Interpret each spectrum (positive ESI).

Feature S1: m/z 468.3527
++++, above 50% of base peak at m/z 117.055 [C5H9O3+].
+++, 15-50% at m/z 85.102 [C6H13+], 87.045 [C4H7O2+], 89.060 [C4H9O2+], 101.024 [C4H5O3+], 133.086 [C6H13O3+].
++, 4-15% at m/z 97.102 [C7H13+], 99.117 [C7H15+], 103.039 [C4H7O3+], 103.076 [C5H11O2+], 117.091 [C6H13O2+], 131.070 [C6H11O3+], 155.180 [C11H23+], 161.081 [C7H13O4+], 205.107 [C9H17O5+], 233.102 [C10H17O6+], 265.128, 287.258 [C17H35O3+ loss of C6H15NO5].
Interpretation: C23H50NO8+; most likely C23H46O8 as [M+NH4]+. No structure assigned. Elutes at 658 s.

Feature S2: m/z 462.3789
++++, above 50% of base peak at m/z 229.144 [C12H21O4+].
+++, 15-50% at m/z 259.154.
++, 4-15% at m/z 97.102 [C7H13+], 125.096 [C8H13O+], 215.128 [C11H19O4+].
Interpretation: C25H52NO6+; most likely C25H48O6 as [M+NH4]+. No structure assigned. Elutes at 691 s.

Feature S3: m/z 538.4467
++++, above 50% of base peak at m/z 163.112 [C11H15O+], 193.086 [C11H13O3+], 249.148 [C15H21O3+].
+++, 15-50% at m/z 87.045 [C4H7O2+], 107.049 [C7H7O+], 219.174 [C15H23O+], 255.123, 409.295.
++, 4-15% at m/z 89.060, 149.060 [C9H9O2+], 243.231, 305.211, 311.258.
Interpretation: C32H60NO5+; most likely C32H56O5 as [M+NH4]+. No structure assigned. Elutes at 731 s.
Ranked candidates for C32H56O5 [M+NH4]+: CCCCCCCCCCCOCCOCCOC(=O)CCc1cc(C(C)(C)C)c(O)c(C(C)(C)C)c1 (in silico) 17%; none of these 83%

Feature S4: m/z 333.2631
++++, above 50% of base peak at m/z 89.060.
+++, 15-50% at m/z 85.102 [C6H13+], 117.055 [C5H9O3+], 133.086, 151.097 [C6H15O4+ loss of C12H22O].
++, 4-15% at m/z 83.086 [C6H11+], 97.102 [C7H13+], 107.071 [C4H11O3+], 273.221.
Interpretation: C18H37O5+; most likely C18H36O5 as [M+H]+. No structure assigned. Elutes at 659 s.

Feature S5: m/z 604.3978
++++, above 50% of base peak at m/z 197.073, 283.110.
+++, 15-50% at m/z 87.045 [C4H7O2+].
++, 4-15% at m/z 89.060, 227.047.
Interpretation: Composition C36H55NNaO5+; not identified further. This ion alone may not settle the call. Elutes at 701 s.

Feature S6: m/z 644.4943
++++, above 50% of base peak at m/z 89.060 [C4H9O2+].
+++, 15-50% at m/z 85.102 [C6H13+], 133.086 [C6H13O3+].
++, 4-15% at m/z 87.045 [C4H7O2+], 95.086 [C7H11+], 97.102 [C7H13+], 104.107, 105.070 [C8H9+], 107.086 [C8H11+], 117.091 [C6H13O2+], 177.112, 257.247, 323.114, 323.151.
Interpretation: C32H70NO11+; most likely C32H66O11 as [M+NH4]+. No structure assigned. Elutes at 649 s.
Ranked candidates for C32H66O11 [M+NH4]+: CCCCCCCCCCCCOCCOCCOCCOCCOCCOCCOCCOCCOCCOCCO 58%; CC(C)CC(C)CC(CC(C)C)OCCOCCOCCOCCOCCOCCOCCOCCOCCOCCO 3%; none of these 39%

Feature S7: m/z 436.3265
++++, above 50% of base peak at m/z 89.060 [C4H9O2+], 115.076 [C6H11O2+], 151.097 [C6H15O4+].
+++, 15-50% at m/z 85.102 [C6H13+], 97.065 [C6H9O+], 99.044 [C5H7O2+], 103.076 [C5H11O2+], 133.086 [C6H13O3+], 159.065 [C7H11O4+], 305.269 [C17H37O4+ loss of C5H9NO3].
++, 4-15% at m/z 81.071 [C6H9+], 83.050 [C5H7O+], 87.045 [C4H7O2+], 107.071 [C4H11O3+], 115.039 [C5H7O3+], 157.087 [C8H13O3+], 158.089, 159.102 [C8H15O3+].
Interpretation: C22H46NO7+; most likely C22H42O7 as [M+NH4]+. No structure assigned. Elutes at 662 s.
Ranked candidates for C22H42O7 [M+NH4]+: CCCCCCCCCCCOCCOCCOCCOC(=O)CCCC(=O)O (in silico) 10%; none of these 90%

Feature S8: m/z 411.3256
++++, above 50% of base peak at m/z 231.138 [C15H19O2+ loss of C13H24], 411.326 [C28H43O2+ (precursor)].
++, 4-15% at m/z 89.060, 205.159 [C14H21O+], 219.175 [C15H23O+ loss of C13H20O], 299.202 [C20H27O2+ loss of C8H16], 355.263 [C24H35O2+ loss of C4H8].
Interpretation: Composition C28H43O2+; not identified further. Elutes at 742 s.

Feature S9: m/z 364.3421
++++, above 50% of base peak at m/z 89.060, 149.023, 150.027, 151.097 [C6H15O4+].
+++, 15-50% at m/z 85.102 [C6H13+], 133.086, 347.315.
++, 4-15% at m/z 107.071 [C4H11O3+], 133.050.
Interpretation: C20H46NO4+; most likely C20H42O4 as [M+NH4]+. No structure assigned. Elutes at 681 s.
Ranked candidates for C20H42O4 [M+NH4]+: 2-[2-(2-tetradecoxyethoxy)ethoxy]ethanol, CCCCCCCCCCCCCCOCCOCCOCCO 30%; none of these 70%

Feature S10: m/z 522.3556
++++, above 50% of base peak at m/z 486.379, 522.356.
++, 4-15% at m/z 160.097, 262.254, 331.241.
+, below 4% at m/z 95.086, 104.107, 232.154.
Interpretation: Unassigned. Elutes at 723 s.

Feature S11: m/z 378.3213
++++, above 50% of base peak at m/z 87.045 [C4H7O2+].
++, 4-15% at m/z 85.102 [C6H13+], 89.060, 101.060 [C5H9O2+], 107.071 [C4H11O3+], 117.055 [C5H9O3+], 151.097 [C6H15O4+].
Interpretation: C20H44NO5+; most likely C20H40O5 as [M+NH4]+. No structure assigned. Elutes at 672 s.
Ranked candidates for C20H40O5 [M+NH4]+: 2-[2-(2-dodecoxyethoxy)ethoxy]ethyl acetate, CCCCCCCCCCCCOCCOCCOCCOC(C)=O 7%; methyl 3-[2-(2-dodecoxyethoxy)ethoxy]propanoate, CCCCCCCCCCCCOCCOCCOCCC(=O)OC 4%; none of these 89%

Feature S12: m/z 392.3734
++++, above 50% of base peak at m/z 89.060, 149.023, 151.097 [C6H15O4+].
+++, 15-50% at m/z 85.102 [C6H13+], 133.086, 150.027.
++, 4-15% at m/z 97.102 [C7H13+], 167.034, 375.346.
Interpretation: C22H50NO4+; most likely C22H46O4 as [M+NH4]+. No structure assigned. Elutes at 711 s.
Ranked candidates for C22H46O4 [M+NH4]+: 2-[2-(2-hexadecoxyethoxy)ethoxy]ethanol, CCCCCCCCCCCCCCCCOCCOCCOCCO 52%; 2-[2-[2-(2-hexyldecoxy)ethoxy]ethoxy]ethanol, CCCCCCCCC(CCCCCC)COCCOCCOCCO 4%; CC(C)CCCCCCCCCCCCCOCCOCCOCCO (in silico) 3%; none of these 41%

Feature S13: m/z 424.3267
++++, above 50% of base peak at m/z 89.060 [C4H9O2+], 117.055 [C5H9O3+].
+++, 15-50% at m/z 85.102 [C6H13+], 101.024 [C4H5O3+], 243.232.
++, 4-15% at m/z 83.086 [C6H11+], 87.045 [C4H7O2+], 97.102 [C7H13+], 99.117 [C7H15+], 103.039 [C4H7O3+], 103.076 [C5H11O2+], 133.086 [C6H13O3+], 135.065 [C5H11O4+], 189.076 [C8H13O5+].
Interpretation: C21H46NO7+; most likely C21H42O7 as [M+NH4]+. No structure assigned. Elutes at 659 s.

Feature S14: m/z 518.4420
++++, above 50% of base peak at m/z 89.060, 141.091 [C8H13O2+], 151.097 [C6H15O4+], 197.154 [C12H21O2+].
+++, 15-50% at m/z 83.086 [C6H11+], 85.102 [C6H13+], 95.086 [C7H11+], 123.081 [C8H11O+], 133.086, 229.045, 305.269 [C17H37O4+], 421.352, 489.225.
++, 4-15% at m/z 87.045 [C4H7O2+], 199.070, 239.149 [C10H23O6+], 241.180 [C14H25O3+], 503.237.
Interpretation: C29H60NO6+; most likely C29H56O6 as [M+NH4]+. No structure assigned. Elutes at 705 s.

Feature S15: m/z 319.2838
++++, above 50% of base peak at m/z 85.102 [C6H13+], 89.060.
+++, 15-50% at m/z 83.086 [C6H11+], 133.086, 151.097 [C6H15O4+ loss of C12H24].
++, 4-15% at m/z 81.070 [C6H9+], 87.081 [C5H11O+], 97.102 [C7H13+], 99.117 [C7H15+], 103.076 [C5H11O2+], 107.071 [C4H11O3+].
Interpretation: C18H39O4+; most likely C18H38O4 as [M+H]+. No structure assigned. Elutes at 641 s.
Ranked candidates for C18H38O4 [M+H]+: Triethylene Glycol Monododecyl Ether, CCCCCCCCCCCCOCCOCCOCCO 18%; 2-[2-[2-(3-methylundecoxy)ethoxy]ethoxy]ethanol, CCCCCCCCC(C)CCOCCOCCOCCO 4%; none of these 78%

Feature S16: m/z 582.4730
++++, above 50% of base peak at m/z 87.045 [C4H7O2+], 163.112 [C11H15O+], 193.086 [C11H13O3+], 219.174 [C15H23O+], 249.148.
+++, 15-50% at m/z 305.212 [C19H29O3+].
++, 4-15% at m/z 85.102 [C6H13+], 89.060, 107.050 [C7H7O+], 149.060 [C9H9O2+], 299.150 [C15H23O6+], 453.325.
Interpretation: C34H64NO6+; most likely C34H60O6 as [M+NH4]+. No structure assigned. Elutes at 726 s.
Ranked candidates for C34H60O6 [M+NH4]+: CCCCCCCCCCCOCCOCCOCCOC(=O)CCc1cc(C(C)(C)C)c(O)c(C(C)(C)C)c1 (in silico) 15%; none of these 85%

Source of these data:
Source given for the study: environmental samples
Instrument: Q Exactive
Preparation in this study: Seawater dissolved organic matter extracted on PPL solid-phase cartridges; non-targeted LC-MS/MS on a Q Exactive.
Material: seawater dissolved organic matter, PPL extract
Extract: PPL solid-phase extraction
Setting: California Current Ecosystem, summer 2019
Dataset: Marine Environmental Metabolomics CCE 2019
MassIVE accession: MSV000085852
